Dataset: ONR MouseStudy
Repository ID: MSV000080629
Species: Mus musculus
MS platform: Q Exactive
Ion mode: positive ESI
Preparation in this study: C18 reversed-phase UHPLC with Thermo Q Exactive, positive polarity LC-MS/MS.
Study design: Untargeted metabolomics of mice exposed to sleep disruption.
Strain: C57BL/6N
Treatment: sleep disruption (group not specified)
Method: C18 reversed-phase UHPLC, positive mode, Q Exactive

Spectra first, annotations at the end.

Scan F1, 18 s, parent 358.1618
68.050,59[C4H6N+]  70.065,93[C4H8N+]  84.044,33  84.081,115[C5H10N+]  86.060,947[C4H8NO+]  87.063,42  110.071,48[C5H8N3+]  112.051,146[C4H6N3O+]  114.055,207[C5H8NO2+]  114.066,74[C4H8N3O+]  116.071,31  129.102,90[C6H13N2O+]  130.086,31  132.066,414[C5H10NO3+]  132.076,72[C4H10N3O2+]  132.102,95[C6H14NO2+]  142.050,249[C6H8NO3+]  143.081,33  199.108,146[C9H15N2O3+]  227.102,252[C10H15N2O4+]  245.113,1000[C10H17N2O5+]  246.116,124  358.161,631[C15H24N3O7+ (precursor)]
Scan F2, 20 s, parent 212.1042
61.029,65[C2H5O2+]  69.034,120[C4H5O+]  70.065,991[C4H8N+]  71.013,96[C3H3O2+]  73.029,120[C3H5O2+]  81.034,72[C5H5O+]  84.081,129[C5H10N+]  85.029,214[C4H5O2+]  87.044,122[C4H7O2+]  91.039,96[C3H7O3+]  97.028,304[C5H5O2+]  109.076,234[C6H9N2+]  110.071,150[C5H8N3+]  115.039,103[C5H7O3+]  116.071,278[C5H10NO2+]  123.092,170[C7H11N2+]  124.087,1000[C6H10N3+]  126.055,81[C6H8NO2+]  133.049,114  145.050,79  154.035,91  165.007,66  166.098,517[C8H12N3O+]  170.092,409[C7H12N3O2+]  172.046,80  182.990,113  194.095,106  212.103,369[C9H14N3O3+ (precursor)]
Scan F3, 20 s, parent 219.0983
60.045,173[C2H6NO+]  70.065,192[C4H8N+]  72.081,1000[C4H10N+]  74.060,161[C3H8NO+]  84.045,415[C4H6NO+]  84.081,385[C5H10N+]  86.096,536[C5H12N+]  90.055,285[C3H8NO2+]  102.055,411[C4H8NO2+]  114.055,162[C5H8NO2+]  128.071,328[C6H10NO2+]  130.050,468[C5H8NO3+]  132.065,255[C5H10NO3+]  142.050,172[C6H8NO3+]  147.014,217  148.060,766[C5H10NO4+]  154.086,304  156.065,243[C7H10NO3+]  156.102,311  159.076,154[C6H11N2O3+]  172.097,380  172.954,234  174.076,189[C7H12NO4+]  174.113,308  184.060,211[C8H10NO4+]  184.097,234  201.123,185  202.070,229[C8H12NO5+]
Scan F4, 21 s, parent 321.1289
84.044,320[C4H6NO+]  84.081,439[C5H10N+]  100.039,43[C4H6NO2+]  102.055,48[C4H8NO2+]  114.055,42[C5H8NO2+]  116.071,67[C5H10NO2+]  118.050,50[C4H8NO3+]  126.055,1000[C6H8NO2+]  127.058,67  130.050,46[C5H8NO3+]  130.086,250[C6H12NO2+]  138.055,128[C7H8NO2+]  144.065,59[C6H10NO3+]  147.113,204[C6H15N2O2+]  148.060,45[C5H10NO4+]  157.097,46[C7H13N2O2+]  158.081,96[C7H12NO3+]  168.066,60[C8H10NO3+]  178.071,72[C6H12NO5+]  186.076,50[C8H12NO4+]  202.071,41[C8H12NO5+]  204.087,265[C8H14NO5+]  212.092,45[C10H14NO4+]  240.086,49[C11H14NO5+]  257.113,83[C11H17N2O5+]  258.095,45  303.118,75[C12H19N2O7+]  321.129,201[C12H21N2O8+ (precursor)]
Scan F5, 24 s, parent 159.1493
55.935,31  57.034,48[C3H5O+]  69.070,37[C5H9+]  72.081,40[C4H10N+ (piece *CCCCN)]  74.060,32[C3H8NO+]  86.060,198[C4H8NO+ (piece *CNC(=O)CC)]  86.096,1000[C5H12N+ (piece *CCCCCN)]  87.100,54  97.008,41  98.060,359  100.076,118[C5H10NO+ (piece *CCNC(=O)CC)]  101.060,33  103.123,48[C5H15N2+ (piece *NCCCCCN)]  106.992,46  113.964,129  124.076,53  125.002,96  128.951,31  131.974,50  142.086,523  142.123,545[C8H16NO+]  143.126,55  159.149,497[C8H19N2O+ (precursor)]
Scan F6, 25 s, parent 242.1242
70.065,55[C4H8N+]  73.029,86[C3H5O2+]  84.045,32  84.081,83[C5H10N+]  86.096,50[C5H12N+]  109.051,424[C4H5N4+]  117.055,65[C5H9O3+]  126.077,1000  127.082,39  129.102,69[C6H13N2O+]  161.027,35  225.100,86[C9H13N4O3+]  242.125,423[C9H16N5O3+ (precursor)]
Scan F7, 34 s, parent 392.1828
57.070,53[C4H9+]  70.065,219[C4H8N+]  71.086,79[C5H11+]  72.081,104[C4H10N+]  84.045,118[C4H6NO+]  84.081,76[C5H10N+]  86.097,134[C5H12N+]  101.071,47[C4H9N2O+]  116.071,247[C5H10NO2+]  120.081,1000[C8H10N+]  121.084,73  130.050,61[C5H8NO3+]  131.049,38  136.076,77[C8H10NO+]  147.076,41[C5H11N2O3+]  149.023,611[C8H5O3+]  150.027,66  166.086,897[C9H12NO2+]  167.034,63[C8H7O4+]  167.090,54  169.097,44[C8H13N2O2+]  181.049,508[C9H9O4+]  182.053,70  201.124,47[C9H17N2O3+]  209.092,52[C10H13N2O3+]  215.103,39  227.103,286[C10H15N2O4+]
Scan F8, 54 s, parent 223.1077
58.066,164[C3H8N+]  60.081,49[C3H10N+]  79.055,47[C6H7+]  91.054,53[C7H7+]  93.070,159[C7H9+]  119.049,127[C8H7O+]  120.081,1000[C8H10N+]  121.065,100[C8H9O+]  121.084,104  135.044,37  155.975,60  163.039,42[C9H7O3+]  165.055,223[C9H9O3+]  166.086,643[C9H12NO2+]  167.090,78  177.102,206[C10H13N2O+]  177.956,39  178.122,137  200.972,42
Scan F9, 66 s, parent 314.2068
70.065,53[C4H8N+]  72.081,170[C4H10N+]  83.060,14[C4H7N2+]  86.096,34[C5H12N+]  95.060,73[C5H7N2+]  105.034,14  110.071,442[C5H8N3+]  111.074,15  112.087,57[C5H10N3+]  116.071,218[C5H10NO2+]  156.077,184[C6H10N3O2+]  159.113,38  171.149,92  199.143,29  268.097,42  268.201,258[C14H26N3O2+]  269.205,31  270.217,29[C14H28N3O2+]  286.107,27  314.206,1000[C15H28N3O4+ (precursor)]
Scan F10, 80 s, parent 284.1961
57.070,42[C4H9+]  69.070,45[C5H9+]  70.065,34[C4H8N+]  72.081,60[C4H10N+]  74.071,26  82.066,30[C5H8N+]  84.081,72[C5H10N+]  86.096,44[C5H12N+]  89.060,74  95.060,58[C5H7N2+]  110.071,640[C5H8N3+]  112.087,51[C5H10N3+]  154.086,57[C8H12NO2+]  156.077,196[C6H10N3O2+]  181.049,45  205.046,72  211.099,35  224.283,34  225.076,559  238.191,321[C13H24N3O+]  239.196,54  284.196,1000[C14H26N3O3+ (precursor)]
Scan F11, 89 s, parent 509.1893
70.065,196[C4H8N+]  105.044,35  116.071,333[C5H10NO2+]  136.076,1000[C8H10NO+]  137.079,41  158.045,37  185.055,40[C7H9N2O4+]  216.114,302[C12H14N3O+]  231.061,77[C8H11N2O6+]  234.124,75[C12H16N3O2+]  279.135,46[C14H19N2O4+]  363.167,332  484.910,39
Scan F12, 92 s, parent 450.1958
69.034,403[C4H5O+]  70.066,124  72.081,90  84.045,63  85.029,385[C4H5O2+]  86.097,234  87.044,593[C4H7O2+]  88.039,57  93.022,67  97.028,589[C5H5O2+]  102.055,84  115.039,1000[C5H7O3+]  120.081,282  121.065,343[C8H9O+]  127.039,104[C6H7O3+]  133.050,877[C5H9O4+]  136.076,59  145.050,256[C6H9O4+]  145.065,363[C10H9O+]  150.076,128[C5H12NO4+]  163.076,85[C10H11O2+]  175.075,75[C11H11O2+]  181.049,300[C9H9O4+]  203.827,60  217.085,258[C13H13O3+]  249.927,72  322.086,56  450.197,118[C19H32NO11+ (precursor)]
Scan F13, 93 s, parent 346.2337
70.065,65[C4H8N+]  72.081,68[C4H10N+]  84.081,50[C5H10N+]  86.097,1000[C5H12N+]  87.100,40  116.071,66[C5H10NO2+]  129.102,49[C6H13N2O+]  140.068,194  199.180,359[C11H23N2O+]  215.139,50[C10H19N2O3+]  227.176,136[C12H23N2O2+]
Scan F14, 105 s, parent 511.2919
70.066,166[C4H8N+]  72.081,108[C4H10N+]  84.044,32[C4H6NO+]  84.081,206[C5H10N+]  86.097,126[C5H12N+]  98.096,290[C6H12N+]  100.076,109[C5H10NO+]  110.072,33[C5H8N3+]  112.112,428[C7H14N+]  129.139,593[C7H17N2+]  132.066,31[C5H10NO3+]  147.044,129[C9H7O2+]  151.039,426[C8H7O3+]  155.118,205[C8H15N2O+]  163.039,522[C9H7O3+]  169.134,42[C9H17N2O+]  173.129,31[C8H17N2O2+]  204.102,311[C12H14NO2+]  205.105,35  214.192,148[C11H24N3O+]  220.096,131[C12H14NO3+]  229.202,103[C11H25N4O+]  275.175,236[C16H23N2O2+]  291.172,35[C16H23N2O3+]  349.261,145  376.222,132[C20H30N3O4+]  391.234,168[C20H31N4O4+]  511.291,1000[C28H39N4O5+ (precursor)]
Scan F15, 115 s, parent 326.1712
70.066,215[C4H8N+]  72.081,94[C4H10N+]  84.081,146[C5H10N+]  86.097,213[C5H12N+]  89.059,74[C4H9O2+]  110.071,35  115.050,341[C4H7N2O2+]  116.071,235[C5H10NO2+]  120.081,40  133.086,31  138.091,89[C8H12NO+]  155.118,637[C8H15N2O+]  181.049,116[C9H9O4+]  183.113,1000[C9H15N2O2+]  184.116,114  250.107,38  326.171,272[C15H24N3O5+ (precursor)]
Scan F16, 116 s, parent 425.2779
70.065,484[C4H8N+]  72.081,93[C4H10N+]  84.045,53[C4H6NO+]  84.081,40[C5H10N+]  86.096,163[C5H12N+]  116.071,182[C5H10NO2+]  185.165,57[C10H21N2O+]  208.097,35  213.123,1000[C10H17N2O3+]  214.127,121
Scan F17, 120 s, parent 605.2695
70.029,208[C3H4NO+]  70.065,1000[C4H8N+]  72.081,93[C4H10N+]  84.044,60[C4H6NO+]  84.081,125[C5H10N+]  86.097,217[C5H12N+]  87.055,226[C3H7N2O+]  101.071,68[C4H9N2O+]  120.081,59[C8H10N+]  129.102,94[C6H13N2O+]  136.076,102[C8H10NO+]  181.050,59  194.058,50  194.122,52  195.040,133[C8H7N2O4+]  212.066,439[C8H10N3O4+]  229.093,763  263.138,567[C14H19N2O3+]  326.108,68  343.132,332  463.148,104
Scan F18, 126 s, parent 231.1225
55.055,164[C4H7+]  57.034,122[C3H5O+]  69.070,124[C5H9+]  83.086,1000[C6H11+]  84.089,77  86.096,136  93.070,59[C7H9+]  95.085,71[C7H11+]  111.080,485[C7H11O+]  129.091,130[C7H13O2+]  139.075,80[C8H11O2+]  157.086,292[C8H13O3+]  175.096,672[C8H15O4+]  176.100,61  186.091,77  208.955,62  213.112,275[C11H17O4+]  214.144,54  231.123,494[C11H19O5+ (precursor)]
Scan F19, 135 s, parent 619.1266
70.065,70  86.096,97  119.049,105[C8H7O+]  147.044,112[C9H7O2+]  175.039,501[C10H7O3+]  176.042,32  181.049,648[C9H9O4+]  203.031,1000[C9H8NaO4+]  204.034,105  207.065,787[C11H11O4+]  208.068,70  215.016,36  229.047,930[C11H10NaO4+]  230.051,70  233.026,113[C6H10NaO8+]  395.058,135  413.069,636  414.072,126  439.084,43[C17H20NaO12+]  619.127,159[C26H28NaO16+ (precursor)]
Scan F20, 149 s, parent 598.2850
70.066,96  72.081,46  84.081,31  86.096,163  129.102,44  167.070,83[C9H11O3+]  181.049,502[C9H9O4+]  205.048,80  209.080,91[C11H13O4+]  233.117,37  249.112,1000[C14H17O4+]  250.115,160  251.128,37
Scan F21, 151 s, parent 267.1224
129.070,46  131.086,72[C10H11+]  159.081,169[C11H11O+]  161.096,52  171.080,36  187.075,143[C12H11O2+]  189.091,72[C12H13O2+]  191.070,112[C11H11O3+]  204.079,60  219.102,46[C13H15O3+]  221.116,31[C13H17O3+]  231.101,49[C14H15O3+]  249.112,1000[C14H17O4+]  250.115,157  267.122,35[C14H19O5+ (precursor)]
Scan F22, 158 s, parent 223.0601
58.066,39  60.081,12  79.054,14[C6H7+]  91.054,12[C7H7+]  93.070,38[C7H9+]  107.049,11[C7H7O+]  113.964,10  119.049,29[C8H7O+]  121.065,25[C8H9O+]  135.044,14[C8H7O2+]  141.959,8  155.975,8  159.969,9  162.031,57[C9H6O3+•]  163.039,44[C9H7O3+]  165.055,52[C9H9O3+]  176.980,7  177.957,7  178.122,24  179.035,15[C9H7O4+]  190.026,224[C10H6O4+•]  191.030,25  199.996,7  200.973,10  208.037,158[C10H8O5+•]  209.040,20  223.060,1000[C11H11O5+ (precursor)]

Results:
F1 (358.1618): Likely formula C15H23N3O7 ([M+H]+, ion C15H24N3O7+). Confidence 0.99.
Chance of each structure for C15H23N3O7 [M+H]+: O=C(O)C1CC(O)CN1C(=O)C1CC(O)CN1C(=O)C1CC(O)CN1 (23%); CCC(=O)NCC(=O)N1CC(O)CC1C(=O)N1CC(O)CC1C(=O)O (in silico) (4%); other (73%)
F2 (212.1042): Likely formula C9H13N3O3 ([M+H]+, ion C9H14N3O3+). Confidence 0.96.
F3 (219.0983): Likely formula C8H14N2O5 ([M+H]+, ion C8H15N2O5+).
Chance of each structure for C8H14N2O5 [M+H]+: Alanine glutamate, CC(N)C(=O)NC(CCC(=O)O)C(=O)O (43%); N-lactoylglutamine, CC(O)C(=O)NC(CCC(N)=O)C(=O)O (3%); other (54%)
F4 (321.1289): Likely formula C12H20N2O8 ([M+H]+, ion C12H21N2O8+). Confidence 0.98.
F5 (159.1493): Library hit: C3:0 Cadaverine; C8H18N2O; [M+H]+; CCC(=O)NCCCCCN.
F6 (242.1242): Likely formula C9H15N5O3 ([M+H]+, ion C9H16N5O3+). Confidence 0.99.
Chance of each structure for C9H15N5O3 [M+H]+: N=C(N)c1ncn(C2CC(O)C(CO)O2)c1N (8%); CC1OC(n2cnc(C(=N)N)c2N)C(O)C1O (in silico) (6%); other (86%)
F7 (392.1828): Likely formula C19H25N3O6 ([M+H]+, ion C19H26N3O6+).
Chance of each structure for C19H25N3O6 [M+H]+: Glu-Phe-Pro, NC(CCC(=O)O)C(=O)NC(Cc1ccccc1)C(=O)N1CCCC1C(=O)O (10%); other (90%)
F8 (223.1077): Likely formula C11H14N2O3 ([M+H]+, ion C11H15N2O3+).
Chance of each structure for C11H14N2O3 [M+H]+: Glycyl-phenylalanine, NCC(=O)NC(Cc1ccccc1)C(=O)O (11%); other (89%)
F9 (314.2068): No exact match. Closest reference: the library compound, CCCCCCCCC(=O)NC(Cc1c[nH]cn1)C(=O)O ([M+H]+ 296.1969), shifted by +18.0106 (+H2O). Ion formula C15H28N3O4+. The scaffold is a hypothesis.
F10 (284.1961): Likely formula C14H25N3O3 ([M+H]+, ion C14H26N3O3+). Class: Carboxylic acids and derivatives. Confidence 0.90.
Chance of each structure for C14H25N3O3 [M+H]+: CCCCCCCC(O)NC(Cc1cnc[nH]1)C(=O)O (in silico) (13%); other (87%)
F11 (509.1893): Likely formula C22H28N4O10 ([M+H]+, ion C22H29N4O10+). Confidence 0.92.
Chance of each structure for C22H28N4O10 [M+H]+: NC(CC(=O)O)C(=O)NC(CC(=O)O)C(=O)NC(Cc1ccc(O)cc1)C(=O)N1CCCC1C(=O)O (in silico) (22%); other (78%)
F12 (450.1958): Composition C19H32NO11+; not identified further. Class: Phenols.
F13 (346.2337): Likely formula C16H31N3O5 ([M+H]+, ion C16H32N3O5+). Class: Polypeptides.
F14 (511.2919): Likely formula C28H38N4O5 ([M+H]+, ion C28H39N4O5+). Confidence 0.95.
Chance of each structure for C28H38N4O5 [M+H]+: NCCCNCCCCNCCCN(C(=O)C=Cc1ccc(O)cc1)C(=O)C=Cc1ccc(O)c(O)c1 (24%); O=C1CC(c2ccc(O)cc2)NCCCNCCCCN(C(=O)C=Cc2ccc(O)c(O)c2)CCCN1 (in silico) (6%); other (70%)
F15 (326.1712): Composition C15H24N3O5+; not identified further. Class: Carboxylic acids and derivatives.
F16 (425.2779): Likely formula C21H36N4O5 ([M+H]+, ion C21H37N4O5+).
Chance of each structure for C21H36N4O5 [M+H]+: CC(C)CC(N)C(=O)NC(C(=O)N1CCCC1C(=O)N1CCCC1C(=O)O)C(C)C (8%); CCC(C)C(N)C(=O)NC(C(=O)N1CCCC1C(=O)N1CCCC1C(=O)O)C(C)C (in silico) (5%); CCC(C)C(NC(=O)C(N)C(C)C)C(=O)N1CCCC1C(=O)N1CCCC1C(=O)O (in silico) (4%); other (83%)
F17 (605.2695): Likely formula C26H36N8O9 ([M+H]+, ion C26H37N8O9+). Class: Polypeptides. Confidence 0.91.
Chance of each structure for C26H36N8O9 [M+H]+: NC(=O)CC(N)C(=O)NC(CC(N)=O)C(=O)NC(CC(N)=O)C(=O)N1CCCC1C(=O)NC(Cc1ccccc1)C(=O)O (in silico) (22%); other (78%)
F18 (231.1225): C11H19O5+ fits the precursor and fragments; [M+H]+ of C11H18O5. Structure not assigned.
F19 (619.1266): Likely formula C26H28O16 ([M+Na]+, ion C26H28NaO16+). Class: Organooxygen compounds. Confidence 0.95.
Chance of each structure for C26H28O16 [M+Na]+: COc1cc(C=CC(=O)OC(C(=O)O)C(O)C(O)C(OC(=O)c2cc(OC)c(O)c(OC)c2)C(=O)O)cc(OC)c1O (in silico) (15%); other (85%)
F20 (598.2850): Likely formula C29H40O12 ([M+NH4]+, ion C29H44NO12+). Class: Lignan glycosides.
F21 (267.1224): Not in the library, but it fragments like Citrinin (CC1=c2c(C)c(O)c(C(=O)O)c(O)c2=COC1C) offset by +16.0313 = +CH4. Ion C14H19O5+, neutral C14H18O5. The formula is firmer than the structure.
F22 (223.0601): Likely formula C11H10O5 ([M+H]+, ion C11H11O5+). Confidence 0.97.
Chance of each structure for C11H10O5 [M+H]+: Fraxidin, COc1cc2ccc(=O)oc2c(O)c1OC (9%); Isofraxidin, COc1cc2ccc(=O)oc2c(OC)c1O (8%); other (83%)
